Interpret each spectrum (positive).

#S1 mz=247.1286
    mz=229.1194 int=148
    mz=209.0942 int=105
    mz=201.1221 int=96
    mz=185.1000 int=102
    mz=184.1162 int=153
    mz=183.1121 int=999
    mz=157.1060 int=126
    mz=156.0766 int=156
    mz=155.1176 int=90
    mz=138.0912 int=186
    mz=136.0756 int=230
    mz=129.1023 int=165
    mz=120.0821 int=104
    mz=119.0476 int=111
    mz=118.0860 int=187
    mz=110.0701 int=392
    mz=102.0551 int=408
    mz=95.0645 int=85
Likely formula C10H18N2O5 ([M+H]+, ion C10H19N2O5+). Likely class: Carboxylic acids and derivatives. Estimated probability 0.92. RT 95 s.
Ranked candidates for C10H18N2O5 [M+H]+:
- H-glu-val-oh, CC(C)C(NC(=O)C(N)CCC(=O)O)C(=O)O, p=0.19
- gamma-glutamylvaline, CC(C)C(NC(=O)CCC(N)C(=O)O)C(=O)O, p=0.03
- something else, p=0.78
Peak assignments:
- 102.0551 C4H8NO2+
- 118.0860 C5H12NO2+
- 129.1023 C6H13N2O+
- 136.0756 C8H10NO+
- 138.0912 C8H12NO+
- 155.1176 C8H15N2O+ (loss of C2H4O4)
- 183.1121 C9H15N2O2+ (loss of CH2O2 + H2O)
- 201.1221 C9H17N2O3+ (loss of CH2O2)
- 229.1194 C10H17N2O4+ (loss of H2O)

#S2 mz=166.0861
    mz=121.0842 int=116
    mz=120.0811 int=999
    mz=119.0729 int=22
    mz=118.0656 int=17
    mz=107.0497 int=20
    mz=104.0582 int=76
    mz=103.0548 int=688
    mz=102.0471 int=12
Composition C9H12NO2+; not identified further. Likely class: Carboxylic acids and derivatives. Estimated probability 1.00. RT 150 s.
Peak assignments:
- 103.0548 C8H7+ (loss of CH5NO2)
- 120.0811 C8H10N+ (loss of CH2O2)

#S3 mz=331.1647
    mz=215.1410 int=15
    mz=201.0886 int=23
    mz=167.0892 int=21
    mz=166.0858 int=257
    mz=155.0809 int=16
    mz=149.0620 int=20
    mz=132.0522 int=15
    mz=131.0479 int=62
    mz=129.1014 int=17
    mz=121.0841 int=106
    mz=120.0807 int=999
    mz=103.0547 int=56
Composition C18H23N2O4+; not identified further. Likely class: Carboxylic acids and derivatives. Estimated probability 1.00. RT 156 s.
Ranked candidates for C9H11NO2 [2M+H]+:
- Phenylalanine, NC(Cc1ccccc1)C(=O)O, p=0.30
- something else, p=0.70
Peak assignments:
- 103.0547 C8H7+
- 120.0807 C8H10N+
- 166.0858 C9H12NO2+

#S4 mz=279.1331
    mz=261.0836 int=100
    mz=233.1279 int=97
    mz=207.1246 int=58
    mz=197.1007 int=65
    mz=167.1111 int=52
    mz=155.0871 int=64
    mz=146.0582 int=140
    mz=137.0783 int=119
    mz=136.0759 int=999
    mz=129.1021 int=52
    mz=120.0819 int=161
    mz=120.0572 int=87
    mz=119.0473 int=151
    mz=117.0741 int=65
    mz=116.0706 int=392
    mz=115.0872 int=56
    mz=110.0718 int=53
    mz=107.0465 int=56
Likely formula C14H18N2O4 ([M+H]+, ion C14H19N2O4+). Likely class: Carboxylic acids and derivatives. Estimated probability 0.92. RT 198 s.
Peak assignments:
- 115.0872 C5H11N2O+
- 116.0706 C5H10NO2+
- 129.1021 C6H13N2O+
- 136.0759 C8H10NO+
- 233.1279 C13H17N2O2+ (loss of CH2O2)

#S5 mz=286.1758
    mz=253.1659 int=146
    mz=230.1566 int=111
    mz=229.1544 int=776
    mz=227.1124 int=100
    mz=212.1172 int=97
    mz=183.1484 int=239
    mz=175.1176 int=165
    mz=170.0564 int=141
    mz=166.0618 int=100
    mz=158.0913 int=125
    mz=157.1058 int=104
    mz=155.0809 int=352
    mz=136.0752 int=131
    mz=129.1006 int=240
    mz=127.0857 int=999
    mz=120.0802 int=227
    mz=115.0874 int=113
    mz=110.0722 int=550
Likely formula C13H23N3O4 ([M+H]+, ion C13H24N3O4+). Estimated probability 0.97. RT 213 s.
Ranked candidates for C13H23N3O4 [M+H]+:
- Gly-Pro-Ile, CCC(C)C(NC(=O)C1CCCN1C(=O)CN)C(=O)O, p=0.14
- Gly-Pro-Leu, CC(C)CC(NC(=O)C1CCCN1C(=O)CN)C(=O)O, p=0.08
- something else, p=0.78
Peak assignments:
- 115.0874 C5H11N2O+
- 120.0802 C8H10N+
- 127.0857 C6H11N2O+
- 136.0752 C8H10NO+
- 155.0809 C7H11N2O2+
- 158.0913 C6H12N3O2+
- 170.0564 C6H8N3O3+
- 183.1484 C10H19N2O+
- 229.1544 C11H21N2O3+ (loss of C2H3NO)

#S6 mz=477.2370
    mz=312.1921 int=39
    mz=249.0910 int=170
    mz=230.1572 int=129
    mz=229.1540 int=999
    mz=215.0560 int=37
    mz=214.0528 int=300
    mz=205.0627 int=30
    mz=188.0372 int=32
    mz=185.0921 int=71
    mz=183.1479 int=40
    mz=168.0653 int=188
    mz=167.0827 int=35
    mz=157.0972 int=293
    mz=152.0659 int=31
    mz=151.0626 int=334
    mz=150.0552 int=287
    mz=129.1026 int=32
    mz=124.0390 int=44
Likely formula C20H36N4O7S ([M+H]+, ion C20H37N4O7S+). Likely class: Polypeptides. Estimated probability 0.90. RT 230 s.
Ranked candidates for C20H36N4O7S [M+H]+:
- CCC(C)C(NC(=O)C1CCCN1C(=O)C(CCS(C)=O)NC(=O)C(N)C(C)O)C(=O)O (in silico), p=0.08
- CC(C)CC(NC(=O)C1CCCN1C(=O)C(CCS(C)=O)NC(=O)C(N)C(C)O)C(=O)O (in silico), p=0.03
- something else, p=0.89
Peak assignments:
- 124.0390 C6H6NO2+
- 150.0552 C8H8NO2+
- 151.0626 C8H9NO2+•
- 157.0972 C7H13N2O2+
- 168.0653 C8H10NO3+
- 185.0921 C8H13N2O3+
- 214.0528 C9H12NO3S+
- 229.1540 C11H21N2O3+

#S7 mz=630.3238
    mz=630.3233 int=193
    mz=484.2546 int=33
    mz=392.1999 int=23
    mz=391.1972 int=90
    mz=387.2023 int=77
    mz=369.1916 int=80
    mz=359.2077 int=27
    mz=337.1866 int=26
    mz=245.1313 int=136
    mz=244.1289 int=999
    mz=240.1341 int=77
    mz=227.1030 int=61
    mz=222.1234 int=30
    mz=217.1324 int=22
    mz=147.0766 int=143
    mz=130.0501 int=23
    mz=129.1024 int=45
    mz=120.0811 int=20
Likely formula C30H43N7O8 ([M+H]+, ion C30H44N7O8+). Likely class: Polypeptides. Estimated probability 0.99. RT 241 s.
Ranked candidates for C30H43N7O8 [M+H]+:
- NCCCCC(NC(=O)C1CCC(=O)N1)C(=O)NC(Cc1ccccc1)C(=O)N1CCCC1C(=O)NC(CCC(N)=O)C(=O)O (in silico), p=0.23
- something else, p=0.77
Peak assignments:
- 129.1024 C6H13N2O+
- 147.0766 C5H11N2O3+
- 240.1341 C11H18N3O3+
- 244.1289 C10H18N3O4+
- 391.1972 C19H27N4O5+
- 630.3233 C30H44N7O8+ (precursor)

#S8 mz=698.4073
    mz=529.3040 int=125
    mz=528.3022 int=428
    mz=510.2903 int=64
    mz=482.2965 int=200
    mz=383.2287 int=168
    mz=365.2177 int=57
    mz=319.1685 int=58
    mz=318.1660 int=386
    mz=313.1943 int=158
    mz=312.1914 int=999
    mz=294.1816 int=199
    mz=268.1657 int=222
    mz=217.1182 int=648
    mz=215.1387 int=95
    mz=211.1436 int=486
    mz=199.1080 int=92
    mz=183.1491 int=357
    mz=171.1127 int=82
Likely formula C32H55N7O10 ([M+H]+, ion C32H56N7O10+). Likely class: Polypeptides. Estimated probability 0.99. RT 247 s.
Peak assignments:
- 171.1127 C8H15N2O2+
- 183.1491 C10H19N2O+
- 199.1080 C9H15N2O3+
- 211.1436 C11H19N2O2+
- 215.1387 C10H19N2O3+
- 217.1182 C9H17N2O4+
- 268.1657 C13H22N3O3+
- 294.1816 C15H24N3O3+
- 528.3022 C24H42N5O8+

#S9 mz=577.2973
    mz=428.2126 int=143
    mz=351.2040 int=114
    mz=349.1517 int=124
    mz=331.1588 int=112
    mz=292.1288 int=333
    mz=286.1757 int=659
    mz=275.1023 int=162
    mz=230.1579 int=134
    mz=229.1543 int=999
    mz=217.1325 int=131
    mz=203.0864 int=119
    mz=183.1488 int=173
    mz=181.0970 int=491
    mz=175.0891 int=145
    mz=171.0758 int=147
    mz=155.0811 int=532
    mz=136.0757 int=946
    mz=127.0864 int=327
Likely formula C27H40N6O8 ([M+H]+, ion C27H41N6O8+). Likely class: Polypeptides. Estimated probability 0.99. RT 248 s.
Peak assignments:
- 127.0864 C6H11N2O+
- 136.0757 C8H10NO+
- 155.0811 C7H11N2O2+
- 171.0758 C7H11N2O3+
- 181.0970 C9H13N2O2+
- 183.1488 C10H19N2O+
- 203.0864 C16H11+
- 217.1325 C13H17N2O+
- 229.1543 C11H21N2O3+
- 286.1757 C13H24N3O4+
- 292.1288 C14H18N3O4+
- 331.1588 C8H23N6O8+
- 428.2126 C18H30N5O7+

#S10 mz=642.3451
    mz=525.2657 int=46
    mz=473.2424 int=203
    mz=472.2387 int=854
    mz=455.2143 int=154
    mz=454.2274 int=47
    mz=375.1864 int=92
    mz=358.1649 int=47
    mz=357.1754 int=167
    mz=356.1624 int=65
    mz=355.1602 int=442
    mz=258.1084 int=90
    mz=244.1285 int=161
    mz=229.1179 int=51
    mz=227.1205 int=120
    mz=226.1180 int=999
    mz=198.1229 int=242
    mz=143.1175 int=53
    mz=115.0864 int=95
Likely formula C28H47N7O10 ([M+H]+, ion C28H48N7O10+). Estimated probability 0.97. RT 251 s.
Peak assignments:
- 115.0864 C5H11N2O+
- 143.1175 C7H15N2O+
- 198.1229 C9H16N3O2+
- 226.1180 C10H16N3O3+
- 229.1179 C10H17N2O4+
- 244.1285 C10H18N3O4+
- 358.1649 C20H24NO5+
- 375.1864 C15H27N4O7+
- 455.2143 C20H31N4O8+
- 472.2387 C20H34N5O8+
- 525.2657 C23H37N6O8+

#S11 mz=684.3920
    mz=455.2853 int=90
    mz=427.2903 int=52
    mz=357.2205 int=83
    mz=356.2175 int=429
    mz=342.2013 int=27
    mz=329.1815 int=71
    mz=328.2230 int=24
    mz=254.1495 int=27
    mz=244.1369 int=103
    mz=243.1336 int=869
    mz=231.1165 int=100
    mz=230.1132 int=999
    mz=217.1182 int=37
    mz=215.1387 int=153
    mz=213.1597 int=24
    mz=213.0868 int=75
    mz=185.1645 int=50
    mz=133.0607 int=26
Likely formula C31H53N7O10 ([M+H]+, ion C31H54N7O10+). Likely class: Carboxylic acids and derivatives. Estimated probability 0.94. RT 263 s.
Peak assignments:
- 185.1645 C10H21N2O+
- 213.0868 C9H13N2O4+
- 215.1387 C10H19N2O3+
- 230.1132 C9H16N3O4+
- 243.1336 C11H19N2O4+

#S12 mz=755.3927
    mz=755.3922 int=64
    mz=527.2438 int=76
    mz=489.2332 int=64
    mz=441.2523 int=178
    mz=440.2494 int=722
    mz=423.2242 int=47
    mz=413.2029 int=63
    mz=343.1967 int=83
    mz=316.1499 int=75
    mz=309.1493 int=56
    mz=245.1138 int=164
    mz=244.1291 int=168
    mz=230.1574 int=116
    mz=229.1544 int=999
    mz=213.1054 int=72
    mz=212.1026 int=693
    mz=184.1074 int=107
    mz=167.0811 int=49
Likely formula C33H54N8O12 ([M+H]+, ion C33H55N8O12+). Estimated probability 0.98. RT 265 s.
Peak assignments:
- 167.0811 C8H11N2O2+
- 184.1074 C8H14N3O2+
- 212.1026 C9H14N3O3+
- 229.1544 C11H21N2O3+
- 309.1493 C20H21O3+
- 755.3922 C33H55N8O12+ (precursor)

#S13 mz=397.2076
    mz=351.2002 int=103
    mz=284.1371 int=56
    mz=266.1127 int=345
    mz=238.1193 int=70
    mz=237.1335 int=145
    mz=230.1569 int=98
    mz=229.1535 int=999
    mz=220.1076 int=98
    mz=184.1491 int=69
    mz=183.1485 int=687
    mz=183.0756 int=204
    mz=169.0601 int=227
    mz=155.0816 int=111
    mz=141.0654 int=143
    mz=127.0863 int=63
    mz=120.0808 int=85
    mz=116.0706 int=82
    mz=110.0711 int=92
Likely formula C18H28N4O6 ([M+H]+, ion C18H29N4O6+). Likely class: Polypeptides. Estimated probability 0.94. RT 289 s.
Ranked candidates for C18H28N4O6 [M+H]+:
- CCC(C)C(NC(=O)C1CCCN1C(=O)CNC(=O)C1CCC(=O)N1)C(=O)O (in silico), p=0.12
- CC(C)CC(NC(=O)C1CCCN1C(=O)CNC(=O)C1CCC(=O)N1)C(=O)O (in silico), p=0.06
- something else, p=0.82
Peak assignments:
- 110.0711 C5H8N3+
- 116.0706 C5H10NO2+
- 120.0808 C8H10N+
- 127.0863 C6H11N2O+
- 141.0654 C6H9N2O2+
- 155.0816 C7H11N2O2+
- 169.0601 C7H9N2O3+
- 183.0756 C8H11N2O3+
- 183.1485 C10H19N2O+
- 220.1076 C11H14N3O2+
- 229.1535 C11H21N2O3+
- 238.1193 C11H16N3O3+
- 266.1127 C12H16N3O4+

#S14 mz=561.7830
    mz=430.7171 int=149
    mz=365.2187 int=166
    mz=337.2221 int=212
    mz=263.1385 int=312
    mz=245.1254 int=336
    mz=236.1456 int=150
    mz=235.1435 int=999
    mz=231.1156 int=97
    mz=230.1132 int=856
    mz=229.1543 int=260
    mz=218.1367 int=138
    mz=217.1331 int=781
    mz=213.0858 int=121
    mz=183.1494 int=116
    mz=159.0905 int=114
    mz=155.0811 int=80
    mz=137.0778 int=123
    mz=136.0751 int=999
No confident match or formula. RT 293 s.

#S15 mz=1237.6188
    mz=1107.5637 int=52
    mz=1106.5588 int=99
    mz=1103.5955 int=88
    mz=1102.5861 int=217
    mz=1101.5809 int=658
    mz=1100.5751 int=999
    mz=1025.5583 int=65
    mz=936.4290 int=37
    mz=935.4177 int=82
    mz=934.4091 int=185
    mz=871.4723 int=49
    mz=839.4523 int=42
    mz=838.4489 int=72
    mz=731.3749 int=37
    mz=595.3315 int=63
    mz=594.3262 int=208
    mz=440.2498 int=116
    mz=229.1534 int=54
Not annotated. RT 294 s.

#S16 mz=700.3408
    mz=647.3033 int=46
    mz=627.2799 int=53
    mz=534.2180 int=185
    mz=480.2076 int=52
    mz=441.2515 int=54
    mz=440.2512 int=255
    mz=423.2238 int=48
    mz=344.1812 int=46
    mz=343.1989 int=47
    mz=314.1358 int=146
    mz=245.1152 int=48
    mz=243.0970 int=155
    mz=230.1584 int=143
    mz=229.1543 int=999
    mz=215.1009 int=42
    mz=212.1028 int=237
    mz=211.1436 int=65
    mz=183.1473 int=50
Formula C38H43F2N7O4 ([M+H]+), rings plus double bonds: 20. No structure assigned. RT 328 s.
Peak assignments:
- 211.1436 C11H19N2O2+
- 229.1543 C11H21N2O3+
- 243.0970 C16H13F2+
- 343.1989 C21H25F2N2+
- 627.2799 C36H37F2N4O4+ (loss of C2H7N3)

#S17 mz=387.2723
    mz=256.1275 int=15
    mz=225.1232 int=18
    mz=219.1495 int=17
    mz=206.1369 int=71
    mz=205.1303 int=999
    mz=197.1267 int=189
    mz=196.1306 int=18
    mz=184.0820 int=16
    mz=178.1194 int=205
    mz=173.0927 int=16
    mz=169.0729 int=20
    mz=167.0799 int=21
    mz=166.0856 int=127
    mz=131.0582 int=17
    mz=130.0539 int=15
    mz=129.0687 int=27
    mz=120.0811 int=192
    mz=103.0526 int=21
Composition C20H36N4NaO2+; not identified further. Estimated probability 0.98. RT 365 s.
Peak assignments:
- 120.0811 C8H10N+
- 166.0856 C9H12NO2+
- 178.1194 C9H17NNaO+
- 197.1267 C8H18N2NaO2+
- 205.1303 C10H18N2NaO+

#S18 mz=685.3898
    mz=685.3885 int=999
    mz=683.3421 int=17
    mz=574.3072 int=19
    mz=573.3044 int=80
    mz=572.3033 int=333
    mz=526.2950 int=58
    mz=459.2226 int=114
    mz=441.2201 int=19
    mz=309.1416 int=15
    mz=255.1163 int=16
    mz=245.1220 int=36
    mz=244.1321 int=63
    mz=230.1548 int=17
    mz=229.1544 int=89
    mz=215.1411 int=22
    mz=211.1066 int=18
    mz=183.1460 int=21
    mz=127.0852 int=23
Likely formula C33H54N6O8 ([M+Na]+, ion C33H54N6NaO8+). Likely class: Polypeptides. Another ion of the same compound would help confirm this. Estimated probability 0.91. RT 366 s.
Peak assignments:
- 183.1460 C8H20N2NaO+
- 211.1066 C10H15N2O3+
- 215.1411 C13H20NaO+
- 229.1544 C11H21N2O3+
- 244.1321 C15H18NO2+
- 245.1220 C7H18N4NaO4+
- 572.3033 C27H43N5NaO7+
- 685.3885 C33H54N6NaO8+ (precursor)

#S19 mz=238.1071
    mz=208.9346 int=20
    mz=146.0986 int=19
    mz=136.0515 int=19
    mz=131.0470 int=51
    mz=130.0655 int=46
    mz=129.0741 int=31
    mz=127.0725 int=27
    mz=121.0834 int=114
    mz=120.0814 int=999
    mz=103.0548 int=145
[M+H]+ of C12H15NO4: N-lactoyl-phenylalanine, CC(O)C(=O)NC(Cc1ccccc1)C(=O)O. Likely class: Carboxylic acids and derivatives. Estimated probability 0.92. RT 372 s.
Ranked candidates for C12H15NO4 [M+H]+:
- N-lactoyl-phenylalanine, CC(O)C(=O)NC(Cc1ccccc1)C(=O)O, p=0.92
- something else, p=0.08
Peak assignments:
- 103.0548 C8H7+
- 120.0814 C8H10N+ phenylalanine immonium
- 130.0655 C9H8N+

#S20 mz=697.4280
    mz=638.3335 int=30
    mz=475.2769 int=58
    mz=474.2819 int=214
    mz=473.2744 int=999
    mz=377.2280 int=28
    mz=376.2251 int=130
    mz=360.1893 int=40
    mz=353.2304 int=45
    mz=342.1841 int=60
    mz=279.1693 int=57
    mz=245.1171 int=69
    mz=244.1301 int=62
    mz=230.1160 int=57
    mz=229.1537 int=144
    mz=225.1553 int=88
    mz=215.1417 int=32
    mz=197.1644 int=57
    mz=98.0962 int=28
Likely formula C37H56N6O7 ([M+H]+, ion C37H57N6O7+). Likely class: Polypeptides. Estimated probability 0.91. RT 383 s.
Peak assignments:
- 197.1644 C11H21N2O+
- 225.1553 C7H21N4O4+
- 229.1537 C11H21N2O3+
- 245.1171 C15H17O3+
- 279.1693 C15H23N2O3+
- 342.1841 C24H24NO+
- 473.2744 C25H37N4O5+
- 474.2819 C27H40NO6+

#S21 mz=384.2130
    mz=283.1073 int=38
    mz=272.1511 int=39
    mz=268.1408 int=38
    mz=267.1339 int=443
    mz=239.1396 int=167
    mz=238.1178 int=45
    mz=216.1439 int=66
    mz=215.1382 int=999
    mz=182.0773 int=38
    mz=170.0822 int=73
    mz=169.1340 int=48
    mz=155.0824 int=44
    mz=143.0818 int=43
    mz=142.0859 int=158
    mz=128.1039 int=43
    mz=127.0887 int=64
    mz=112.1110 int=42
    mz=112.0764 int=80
Likely formula C18H29N3O6 ([M+H]+, ion C18H30N3O6+). Estimated probability 0.94. RT 385 s.
Peak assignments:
- 112.0764 C6H10NO+
- 142.0859 C7H12NO2+
- 143.0818 C6H11N2O2+
- 155.0824 C7H11N2O2+
- 169.1340 C9H17N2O+
- 215.1382 C10H19N2O3+
- 238.1178 C11H16N3O3+
- 239.1396 C12H19N2O3+
- 267.1339 C13H19N2O4+

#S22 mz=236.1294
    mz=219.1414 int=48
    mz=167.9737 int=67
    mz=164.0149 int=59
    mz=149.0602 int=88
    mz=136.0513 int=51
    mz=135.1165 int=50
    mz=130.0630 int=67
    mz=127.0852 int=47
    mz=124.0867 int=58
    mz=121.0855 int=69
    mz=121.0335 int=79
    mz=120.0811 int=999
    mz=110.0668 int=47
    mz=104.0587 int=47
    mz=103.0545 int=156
Level 3: C13H17NO3 | [M+H]+ | Phe-C4:0 or isomer | c1ccccc1CC(NC(=O)CCC)C(=O)O. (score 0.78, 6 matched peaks). RT 404 s.
Peak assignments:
- 103.0545 C8H7+
- 120.0811 C8H10N+
- 149.0602 C9H9O2+ (loss of C4H9NO)

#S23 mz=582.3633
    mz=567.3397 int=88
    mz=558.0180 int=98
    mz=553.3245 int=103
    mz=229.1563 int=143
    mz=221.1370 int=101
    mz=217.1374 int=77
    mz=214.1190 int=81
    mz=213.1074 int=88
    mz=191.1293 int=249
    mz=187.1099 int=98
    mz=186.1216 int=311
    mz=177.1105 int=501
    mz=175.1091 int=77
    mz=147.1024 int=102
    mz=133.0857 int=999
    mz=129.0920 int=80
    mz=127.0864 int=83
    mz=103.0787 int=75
No confident match or formula. RT 409 s.

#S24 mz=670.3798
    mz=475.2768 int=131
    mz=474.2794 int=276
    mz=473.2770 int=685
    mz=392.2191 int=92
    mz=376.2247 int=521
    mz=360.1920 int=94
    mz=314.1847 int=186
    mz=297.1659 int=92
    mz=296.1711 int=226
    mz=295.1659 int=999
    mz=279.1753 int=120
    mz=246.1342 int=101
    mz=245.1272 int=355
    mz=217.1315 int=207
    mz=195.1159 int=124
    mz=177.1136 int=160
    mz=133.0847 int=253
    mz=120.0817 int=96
Likely formula C35H51N5O8 ([M+H]+, ion C35H52N5O8+). Likely class: Polypeptides. Estimated probability 0.92. RT 462 s.
Peak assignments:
- 195.1159 C15H15+
- 279.1753 C20H23O+
- 295.1659 C15H23N2O4+
- 297.1659 C11H25N2O7+
- 314.1847 C18H24N3O2+
- 360.1920 C19H26N3O4+
- 475.2768 C21H39N4O8+

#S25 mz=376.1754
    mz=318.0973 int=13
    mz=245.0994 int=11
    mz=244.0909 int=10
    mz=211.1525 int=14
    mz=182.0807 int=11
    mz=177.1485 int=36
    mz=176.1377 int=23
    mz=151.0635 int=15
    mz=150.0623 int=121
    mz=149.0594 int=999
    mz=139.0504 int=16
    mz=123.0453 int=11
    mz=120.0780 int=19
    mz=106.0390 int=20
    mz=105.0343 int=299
[M+NH4]+ of C20H22O6: Triethylene glycol dibenzoate, O=C(OCCOCCOCCOC(=O)c1ccccc1)c1ccccc1. Likely class: Benzene and substituted derivatives. Estimated probability 0.97. RT 474 s.
Ranked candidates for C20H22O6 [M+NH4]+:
- Triethylene glycol dibenzoate, O=C(OCCOCCOCCOC(=O)c1ccccc1)c1ccccc1, p=0.97
- something else, p=0.03
Peak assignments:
- 105.0343 C7H5O+ benzoyl
- 149.0594 C9H9O2+ (*CCOC(=O)c1ccccc1)

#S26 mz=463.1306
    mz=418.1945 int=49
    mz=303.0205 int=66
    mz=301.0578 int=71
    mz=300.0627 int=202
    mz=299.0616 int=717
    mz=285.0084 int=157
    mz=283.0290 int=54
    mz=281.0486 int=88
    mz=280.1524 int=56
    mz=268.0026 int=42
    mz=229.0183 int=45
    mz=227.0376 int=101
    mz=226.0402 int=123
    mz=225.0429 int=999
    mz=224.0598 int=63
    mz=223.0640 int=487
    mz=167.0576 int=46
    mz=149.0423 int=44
Composition C23H22F3N2O3S+; not identified further. Estimated probability 0.92. RT 550 s.
Peak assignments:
- 299.0616 C16H9F2N2O2+
- 301.0578 C16H8F3N2O+
- 303.0205 C15H6F3N2S+

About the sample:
Organism or sample type: Staphylococcus aureus
Mass spectrometer: maXis
This injection: extract: methanol-water (4:1); material: culture XAD16 extract; medium: BHI with XAD16; method: C18 reversed phase, maXis Q-TOF, ESI positive; treatment: monoculture; strain: JE2; setting: anaerobic
Project: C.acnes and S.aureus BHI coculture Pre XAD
